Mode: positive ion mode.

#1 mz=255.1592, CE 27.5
55.0551 <0.30>(C4H7+) 57.0344 <0.45>(C3H5O+) 67.0551 <0.73>(C5H7+) 69.0707 <0.25>(C5H9+) 79.0550 <0.69>(C6H7+) 81.0706 <0.38>(C6H9+) 83.0498 <0.21>(C5H7O+) 91.0549 <0.32>(C7H7+) 93.0705 <0.80>(C7H9+) 97.0653 <0.22>(C6H9O+) 98.9848 <0.21> 107.0860 <0.52>(C8H11+) 119.0858 <0.22>(C9H11+) 135.1170 <1.00>(C10H15+) 145.1013 <0.17>(C11H13+) 157.1014 <0.19>(C12H13+ (C2H10O4 lost)) 163.1120 <0.17>(C11H15O+ (C3H8O3 lost)) 171.1171 <0.29>(C13H15+ (CH8O4 lost)) 181.1224 <0.21>(C11H17O2+ (C3H6O2 lost)) 197.1328 <0.45> 213.1636 <0.24> 255.1560 <0.41>
Annotation?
The ion is C14H23O4+.

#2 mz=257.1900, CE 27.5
93.0705 <0.17>(C7H9+) 95.0861 <0.10>(C7H11+) 105.0704 <0.21>(C8H9+) 107.0860 <0.13>(C8H11+) 109.1017 <0.10>(C8H13+) 119.0858 <0.18>(C9H11+) 121.1015 <0.63>(C9H13+) 131.0858 <0.11>(C10H11+) 133.1014 <0.11>(C10H13+) 135.0806 <0.19>(C9H11O+) 143.0858 <0.16>(C11H11+) 145.1012 <0.15>(C11H13+) 157.1013 <0.17>(C12H13+) 159.1171 <0.17>(C12H15+ (C6H10O lost)) 171.1169 <0.11>(C13H15+ (C5H10O lost)) 173.1328 <0.21>(C13H17+ (C5H8O lost)) 183.1170 <0.08>(C14H15+ (C4H10O lost)) 199.1483 <0.32>(C15H19+ (C3H6O lost)) 201.1275 <0.09>(C14H17O+ (C4H8 lost)) 213.1638 <0.10>(C16H21+ (C2H4O lost)) 239.1795 <0.12>(C18H23+ (H2O lost)) 257.1902 <1.00>(C18H25O+ (precursor))
Annotation?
The ion is C18H25O+.

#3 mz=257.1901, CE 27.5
67.0551 <0.15>(C5H7+) 91.0548 <0.10>(C7H7+) 93.0705 <0.19>(C7H9+) 95.0860 <0.12>(C7H11+) 105.0704 <0.25>(C8H9+) 107.0860 <0.20>(C8H11+) 109.1016 <0.16>(C8H13+) 119.0859 <0.20>(C9H11+) 121.1015 <0.94>(C9H13+) 131.0857 <0.10>(C10H11+) 135.0806 <0.30>(C9H11O+) 143.0857 <0.20>(C11H11+) 145.1012 <0.16>(C11H13+) 157.1013 <0.19>(C12H13+) 159.1170 <0.12>(C12H15+ (C6H10O lost)) 169.1010 <0.10>(C13H13+ (C5H12O lost)) 171.1170 <0.09>(C13H15+ (C5H10O lost)) 173.1327 <0.18>(C13H17+ (C5H8O lost)) 199.1483 <0.36>(C15H19+ (C3H6O lost)) 213.1638 <0.11>(C16H21+ (C2H4O lost)) 239.1801 <0.13>(C18H23+ (H2O lost)) 257.1902 <1.00>(C18H25O+ (precursor))
What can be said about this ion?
The ion is C18H25O+.

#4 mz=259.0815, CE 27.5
69.0343 <0.07>(C4H5O+) 79.0550 <0.08>(C6H7+) 95.0133 <0.11>(C5H3O2+) 97.0290 <0.17>(C5H5O2+) 107.0496 <0.13>(C7H7O+) 111.0445 <0.05>(C6H7O2+) 127.0392 <1.00>(C6H7O3+) 135.0442 <0.15>(C8H7O2+) 139.0392 <0.06>(C7H7O3+) 163.0392 <0.22>(C9H7O3+ (C2H8O4 lost)) 191.0342 <0.06>(C10H7O4+ (CH8O3 lost)) 205.0498 <0.09>(C11H9O4+ (3 H2O lost)) 241.0707 <0.15>(C11H13O6+ (H2O lost)) 259.0812 <0.05>(C11H15O7+ (precursor))
Identity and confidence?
Likely formula C11H14O7 ([M+H]+, ion C11H15O7+).

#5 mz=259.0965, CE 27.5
69.0707 <0.14>(C5H9+) 79.0549 <0.12>(C6H7+) 89.0391 <0.06>(C7H5+) 97.0653 <1.00>(C6H9O+) 117.0337 <0.07>(C8H5O+) 133.0284 <0.04>(C8H5O2+) 135.0440 <0.07>(C8H7O2+) 145.0283 <0.06>(C9H5O2+) 159.0442 <0.05>(C10H7O2+) 161.0234 <0.17>(C9H5O3+ (C6H10O lost)) 163.0390 <0.42>(C9H7O3+ (C6H8O lost)) 173.0234 <0.38> 215.0702 <0.49>(C13H11O3+ (C2H4O lost)) 259.0964 <0.26>(C15H15O4+ (precursor))
Annotation?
The ion is C15H15O4+.

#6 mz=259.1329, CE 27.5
56.9657 <0.07> 91.0547 <0.08>(C7H7+) 97.0653 <0.11>(C6H9O+) 105.0702 <0.09>(C8H9+) 119.0860 <0.09>(C9H11+) 128.0621 <0.34>(C10H8+•) 129.0700 <0.57>(C10H9+) 133.1011 <0.06>(C10H13+) 141.0698 <0.10>(C11H9+) 142.0778 <0.35>(C11H10+•) 143.0855 <0.88>(C11H11+) 153.0701 <0.06>(C12H9+) 156.0933 <0.08> 157.1012 <0.38>(C12H13+) 163.0388 <0.07>(C9H7O3+ (C7H12 lost)) 171.1168 <0.62>(C13H15+ (C3H4O3 lost)) 181.1013 <0.08>(C14H13+ (C2H6O3 lost)) 199.1117 <1.00>(C14H15O+ (C2H4O2 lost)) 215.0696 <0.06> 227.1064 <0.60>(C15H15O2+ (CH4O lost)) 231.1378 <0.27>(C15H19O2+ (CO lost)) 259.1334 <0.11>(C16H19O3+ (precursor))
Annotation?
The ion is C16H19O3+.

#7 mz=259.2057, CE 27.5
69.0708 <0.32>(C5H9+) 71.0499 <0.32>(C4H7O+) 81.0707 <0.15>(C6H9+) 85.0655 <0.22>(C5H9O+) 95.0860 <0.19>(C7H11+) 105.0703 <0.20>(C8H9+) 107.0860 <0.18>(C8H11+) 109.1015 <0.16>(C8H13+) 111.0811 <0.15>(C7H11O+) 119.0858 <0.48>(C9H11+) 123.1171 <0.26>(C9H15+) 133.1013 <0.37>(C10H13+) 135.0804 <0.20>(C9H11O+) 145.1014 <0.28>(C11H13+) 147.1170 <0.18>(C11H15+) 159.1169 <0.27>(C12H15+) 161.1326 <0.36>(C12H17+ (C6H10O lost)) 171.1175 <0.17>(C13H15+ (C5H12O lost)) 175.1484 <0.91>(C13H19+ (C5H8O lost)) 201.1640 <0.25>(C15H21+ (C3H6O lost)) 241.1952 <0.18>(C18H25+ (H2O lost)) 259.2058 <1.00>(C18H27O+ (precursor))
What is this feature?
The ion is C18H27O+.

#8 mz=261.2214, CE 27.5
55.0551 <0.09>(C4H7+) 67.0551 <0.29>(C5H7+) 69.0707 <0.09>(C5H9+) 79.0549 <0.41>(C6H7+) 81.0706 <0.35>(C6H9+) 91.0548 <0.19>(C7H7+) 93.0704 <0.53>(C7H9+) 95.0861 <0.27>(C7H11+) 105.0703 <0.14>(C8H9+) 107.0860 <0.34>(C8H11+) 109.1016 <0.11>(C8H13+) 119.0858 <0.11>(C9H11+) 121.1014 <0.31>(C9H13+) 131.0857 <0.10>(C10H11+) 133.1013 <0.10>(C10H13+) 135.1169 <0.26>(C10H15+) 145.1012 <0.10>(C11H13+) 149.1326 <0.21>(C11H17+) 161.1325 <0.09>(C12H17+) 163.1482 <0.16>(C12H19+ (C6H10O lost)) 243.2109 <0.27>(C18H27+ (H2O lost)) 261.2213 <1.00>(C18H29O+ (precursor))
What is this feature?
The ion is C18H29O+.

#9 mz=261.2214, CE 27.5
67.0551 <0.32>(C5H7+) 69.0707 <0.10>(C5H9+) 79.0549 <0.40>(C6H7+) 81.0706 <0.37>(C6H9+) 91.0548 <0.19>(C7H7+) 93.0704 <0.53>(C7H9+) 95.0861 <0.27>(C7H11+) 105.0703 <0.13>(C8H9+) 107.0860 <0.35>(C8H11+) 109.1016 <0.12>(C8H13+) 119.0859 <0.12>(C9H11+) 121.1015 <0.34>(C9H13+) 131.0857 <0.12>(C10H11+) 133.1013 <0.10>(C10H13+) 135.1169 <0.27>(C10H15+) 145.1013 <0.12>(C11H13+) 147.1170 <0.09>(C11H15+) 149.1326 <0.23>(C11H17+) 161.1327 <0.10>(C12H17+) 163.1483 <0.16>(C12H19+ (C6H10O lost)) 243.2109 <0.27>(C18H27+ (H2O lost)) 261.2214 <1.00>(C18H29O+ (precursor))
Best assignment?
The ion is C18H29O+.

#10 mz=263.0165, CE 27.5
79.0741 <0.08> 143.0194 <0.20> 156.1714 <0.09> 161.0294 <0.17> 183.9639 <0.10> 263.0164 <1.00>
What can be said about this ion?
No annotation.

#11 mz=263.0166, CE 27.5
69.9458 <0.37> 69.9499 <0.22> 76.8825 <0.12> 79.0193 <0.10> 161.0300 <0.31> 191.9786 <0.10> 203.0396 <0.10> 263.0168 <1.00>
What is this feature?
Not annotated.

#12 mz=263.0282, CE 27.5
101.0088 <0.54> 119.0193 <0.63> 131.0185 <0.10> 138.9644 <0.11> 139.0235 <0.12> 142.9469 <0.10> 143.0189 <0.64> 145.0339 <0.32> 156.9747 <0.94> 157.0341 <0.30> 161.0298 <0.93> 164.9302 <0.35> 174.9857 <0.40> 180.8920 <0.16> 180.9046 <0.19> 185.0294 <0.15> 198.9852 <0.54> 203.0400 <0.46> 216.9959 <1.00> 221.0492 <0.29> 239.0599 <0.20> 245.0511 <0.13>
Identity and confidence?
No confident match or formula.

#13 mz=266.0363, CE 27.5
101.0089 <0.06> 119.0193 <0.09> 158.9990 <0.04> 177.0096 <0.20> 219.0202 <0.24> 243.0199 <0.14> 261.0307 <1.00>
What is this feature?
Unassigned.

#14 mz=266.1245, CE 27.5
69.0343 <0.06>(C4H5O+) 81.0342 <0.04>(C5H5O+) 85.0290 <0.04>(C4H5O2+) 87.0083 <0.11>(C3H3O3+) 97.0290 <0.07>(C5H5O2+) 98.9761 <0.04> 105.0188 <0.09> 105.0340 <0.10>(C7H5O+) 109.0290 <0.05>(C6H5O2+) 119.0356 <0.04>(C5H3N4+) 136.0619 <0.77>(C5H6N5+) 138.0550 <0.05>(C7H8NO2+) 152.0707 <0.07>(C8H10NO2+) 162.0775 <1.00>(C7H8N5+) 168.0657 <0.16>(C8H10NO3+ (C3H6N4 lost)) 178.0863 <0.09> 206.0812 <0.16> 231.0863 <0.13> 245.1046 <0.05> 248.0907 <0.04> 248.1135 <0.29> 266.1230 <0.36>(C11H16N5O3+ (precursor))
What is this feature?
Likely formula C11H15N5O3 ([M+H]+, ion C11H16N5O3+).

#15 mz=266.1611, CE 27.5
136.0619 <1.00>(C5H6N5+) 234.1350 <0.19>(C11H16N5O+ (CH4O lost)) 266.1612 <0.58>(C12H20N5O2+ (precursor))
Which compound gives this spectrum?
Likely formula C12H19N5O2 ([M+H]+, ion C12H20N5O2+).

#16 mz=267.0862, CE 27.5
53.0395 <0.05>(C4H5+) 57.0344 <0.05>(C3H5O+) 67.0551 <0.05>(C5H7+) 69.0343 <0.07>(C4H5O+) 79.0549 <0.11>(C6H7+) 81.0342 <0.24>(C5H5O+) 81.0706 <0.08>(C6H9+) 85.0291 <0.10>(C4H5O2+) 91.0548 <0.08>(C7H7+) 95.0497 <0.07>(C6H7O+) 105.0339 <1.00>(C7H5O+) 105.0702 <0.05>(C8H9+) 109.0288 <0.05>(C6H5O2+) 119.0858 <0.04>(C9H11+) 123.0443 <0.10>(C7H7O2+) 147.1170 <0.05> 249.0760 <0.05>(C13H13O5+ (H2O lost))
Identity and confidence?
The ion is C13H15O6+.

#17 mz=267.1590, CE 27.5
55.0551 <0.06>(C4H7+) 57.0344 <0.22>(C3H5O+) 67.0551 <0.12>(C5H7+) 79.0549 <0.12>(C6H7+) 81.0342 <1.00>(C5H5O+) 81.0705 <0.12>(C6H9+) 83.0498 <0.05>(C5H7O+) 83.0861 <0.16>(C6H11+) 91.0548 <0.18>(C7H7+) 93.0704 <0.08>(C7H9+) 95.0496 <0.23>(C6H7O+) 105.0703 <0.12>(C8H9+) 107.0495 <0.05>(C7H7O+) 111.0808 <0.07>(C7H11O+) 119.0858 <0.11>(C9H11+) 129.0699 <0.09>(C10H9+) 131.0856 <0.08>(C10H11+) 147.1168 <0.07>(C11H15+) 157.1013 <0.08>(C12H13+) 175.1117 <0.10>(C12H15O+ (C3H8O3 lost)) 193.1224 <0.23>(C12H17O2+ (C3H6O2 lost)) 267.1586 <0.75>(C15H23O4+ (precursor))
What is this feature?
The ion is C15H23O4+.

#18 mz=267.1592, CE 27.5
61.0293 <0.20>(C2H5O2+) 67.0551 <0.23>(C5H7+) 69.0344 <0.32>(C4H5O+) 79.0551 <0.24>(C6H7+) 81.0342 <0.44>(C5H5O+) 81.0707 <0.41>(C6H9+) 85.0291 <0.22>(C4H5O2+) 91.0548 <0.32>(C7H7+) 93.0705 <0.53>(C7H9+) 97.0291 <0.25>(C5H5O2+) 105.0704 <0.54>(C8H9+) 107.0861 <0.35>(C8H11+) 109.1018 <0.20>(C8H13+) 119.0859 <0.31>(C9H11+) 121.1015 <0.65>(C9H13+) 133.1014 <0.38>(C10H13+) 135.1170 <0.31>(C10H15+) 147.1170 <0.37>(C11H15+) 175.1120 <0.22>(C12H15O+ (C3H8O3 lost)) 177.1277 <0.36>(C12H17O+ (C3H6O3 lost)) 249.1486 <0.21>(C15H21O3+ (H2O lost)) 267.1594 <1.00>(C15H23O4+ (precursor))
Best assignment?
The ion is C15H23O4+.

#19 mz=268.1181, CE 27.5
95.0497 <0.03>(C6H7O+) 118.0653 <0.04>(C8H8N+) 134.0601 <0.03>(C8H8NO+) 146.0602 <0.09>(C9H8NO+) 152.0569 <0.03> 152.0707 <0.02>(C8H10NO2+) 162.0911 <0.02>(C10H12NO+) 164.0707 <0.12>(C9H10NO2+) 174.0550 <0.03>(C10H8NO2+ (C3H10O3 lost)) 177.0786 <0.03>(C10H11NO2+•) 178.0863 <0.07>(C10H12NO2+ (C3H6O3 lost)) 190.0865 <0.05>(C11H12NO2+ (C2H6O3 lost)) 192.0656 <0.03>(C10H10NO3+ (C3H8O2 lost)) 194.0816 <0.02>(C10H12NO3+ (C3H6O2 lost)) 206.0811 <0.03>(C11H12NO3+ (C2H6O2 lost)) 208.0967 <0.12>(C11H14NO3+ (C2H4O2 lost)) 218.0809 <0.03>(C12H12NO3+ (CH6O2 lost)) 222.1127 <0.07>(C12H16NO3+ (CH2O2 lost)) 224.0916 <0.05>(C11H14NO4+ (C2H4O lost)) 236.0916 <0.08>(C12H14NO4+ (CH4O lost)) 250.1075 <0.06>(C13H16NO4+ (H2O lost)) 268.1180 <1.00>(C13H18NO5+ (precursor))
Which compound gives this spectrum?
Likely formula C13H17NO5 ([M+H]+, ion C13H18NO5+).

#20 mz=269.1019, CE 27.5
69.0342 <0.05>(C4H5O+) 75.0448 <0.50>(C3H7O2+) 79.0549 <0.06>(C6H7+) 81.0705 <0.06>(C6H9+) 91.0548 <0.14>(C7H7+) 93.0703 <0.05>(C7H9+) 98.9756 <0.05> 105.0702 <0.05>(C8H9+) 121.0650 <0.14>(C8H9O+) 134.0361 <0.06> 145.0285 <0.05>(C9H5O2+) 149.0598 <0.32>(C9H9O2+) 162.0311 <0.06> 163.0389 <0.06>(C9H7O3+) 177.0547 <0.55>(C10H9O3+ (C3H8O3 lost)) 179.0701 <0.07>(C10H11O3+ (C3H6O3 lost)) 205.0496 <0.25>(C11H9O4+ (C2H8O2 lost)) 207.0654 <0.23>(C11H11O4+ (C2H6O2 lost)) 209.0447 <0.06>(C10H9O5+ (C3H8O lost)) 209.0808 <0.11>(C11H13O4+ (C2H4O2 lost)) 219.0658 <0.08>(C12H11O4+ (CH6O2 lost)) 237.0757 <1.00>(C12H13O5+ (CH4O lost))
Which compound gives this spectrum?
Likely formula C13H16O6 ([M+H]+, ion C13H17O6+).

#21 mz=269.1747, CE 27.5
55.0552 <0.22>(C4H7+) 57.0344 <0.36>(C3H5O+) 67.0551 <0.75>(C5H7+) 69.0707 <0.35>(C5H9+) 79.0550 <0.53>(C6H7+) 81.0706 <1.00>(C6H9+) 83.0499 <0.13>(C5H7O+) 83.0863 <0.19>(C6H11+) 91.0548 <0.19>(C7H7+) 93.0705 <0.76>(C7H9+) 95.0861 <0.28>(C7H11+) 97.0654 <0.16>(C6H9O+) 107.0860 <0.40>(C8H11+) 117.0703 <0.12>(C9H9+) 121.1015 <0.25>(C9H13+) 131.0860 <0.12>(C10H11+) 135.1169 <0.11>(C10H15+) 149.1327 <0.65>(C11H17+) 159.1170 <0.24>(C12H15+) 177.1275 <0.14>(C12H17O+ (C3H8O3 lost)) 195.1384 <0.21>(C12H19O2+ (C3H6O2 lost)) 269.1748 <0.78>(C15H25O4+ (precursor))
Annotation?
The ion is C15H25O4+.

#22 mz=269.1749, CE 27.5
55.0551 <0.19>(C4H7+) 57.0344 <0.40>(C3H5O+) 67.0551 <0.83>(C5H7+) 69.0707 <0.32>(C5H9+) 79.0550 <0.45>(C6H7+) 81.0706 <1.00>(C6H9+) 83.0499 <0.12>(C5H7O+) 83.0863 <0.24>(C6H11+) 91.0549 <0.20>(C7H7+) 93.0705 <0.78>(C7H9+) 95.0861 <0.27>(C7H11+) 97.0652 <0.16>(C6H9O+) 107.0860 <0.41>(C8H11+) 111.0809 <0.12>(C7H11O+) 121.1015 <0.26>(C9H13+) 131.0859 <0.12>(C10H11+) 135.1169 <0.11>(C10H15+) 149.1327 <0.64>(C11H17+) 159.1171 <0.27>(C12H15+) 177.1273 <0.14>(C12H17O+ (C3H8O3 lost)) 195.1380 <0.21>(C12H19O2+ (C3H6O2 lost)) 269.1750 <0.86>(C15H25O4+ (precursor))
Which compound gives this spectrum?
The ion is C15H25O4+.

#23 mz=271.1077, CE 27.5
57.0344 <0.05>(C3H5O+) 67.0551 <0.11>(C5H7+) 69.0707 <0.05>(C5H9+) 81.0705 <0.12>(C6H9+) 82.0295 <0.05>(C4H4NO+) 91.0548 <0.09>(C7H7+) 93.0705 <0.07>(C7H9+) 95.0861 <0.06>(C7H11+) 98.9757 <0.04> 105.0703 <0.10>(C8H9+) 107.0858 <0.08>(C8H11+) 109.1015 <0.14> 118.0653 <0.07>(C8H8N+) 119.0858 <0.06>(C9H11+) 130.0653 <0.09>(C9H8N+) 133.1013 <0.18> 144.0807 <0.18>(C10H10N+) 151.1118 <0.10> 168.0811 <0.05>(C12H10N+) 199.0866 <0.66>(C12H11N2O+ (C3H4O2 lost)) 227.1179 <1.00>(C14H15N2O+ (CO2 lost)) 271.1082 <0.77>(C15H15N2O3+ (precursor))
What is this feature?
The ion is C15H15N2O3+.

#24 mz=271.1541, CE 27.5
55.0187 <0.10>(C3H3O+) 55.0551 <0.12>(C4H7+) 57.0344 <0.25>(C3H5O+) 67.0551 <0.56>(C5H7+) 69.0707 <0.19>(C5H9+) 79.0549 <0.19>(C6H7+) 81.0706 <0.67>(C6H9+) 83.0497 <0.09>(C5H7O+) 91.0548 <0.44>(C7H7+) 93.0705 <0.24>(C7H9+) 95.0860 <0.11>(C7H11+) 98.9759 <0.10> 105.0703 <0.42>(C8H9+) 107.0860 <0.41>(C8H11+) 109.0651 <0.09>(C7H9O+) 109.1016 <0.79>(C8H13+) 123.1170 <0.16>(C9H15+) 133.1013 <1.00>(C10H13+) 151.1119 <0.71>(C10H15O+) 167.0341 <0.12> 169.1223 <0.13>(C10H17O2+) 271.1538 <0.89>(C14H23O5+ (precursor))
Best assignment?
The ion is C14H23O5+.

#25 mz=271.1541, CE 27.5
55.0187 <0.12>(C3H3O+) 55.0551 <0.12>(C4H7+) 57.0344 <0.26>(C3H5O+) 67.0551 <0.59>(C5H7+) 69.0707 <0.16>(C5H9+) 79.0550 <0.17>(C6H7+) 81.0706 <0.59>(C6H9+) 83.0498 <0.11>(C5H7O+) 85.0655 <0.09>(C5H9O+) 91.0548 <0.46>(C7H7+) 93.0705 <0.24>(C7H9+) 95.0861 <0.11>(C7H11+) 105.0704 <0.44>(C8H9+) 107.0860 <0.38>(C8H11+) 109.0652 <0.09>(C7H9O+) 109.1016 <0.81>(C8H13+) 123.1171 <0.14>(C9H15+) 133.1014 <1.00>(C10H13+) 151.1119 <0.71>(C10H15O+) 169.1224 <0.18>(C10H17O2+) 253.1435 <0.09>(C14H21O4+ (H2O lost)) 271.1541 <1.00>(C14H23O5+ (precursor))
Annotation?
The ion is C14H23O5+.

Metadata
Organism listed for the study: Gardenia jasminoides
Instrument: Q Exactive
Project: Reference metabolome of Gardenia jasminoides, several tissues, redundant spectra removed
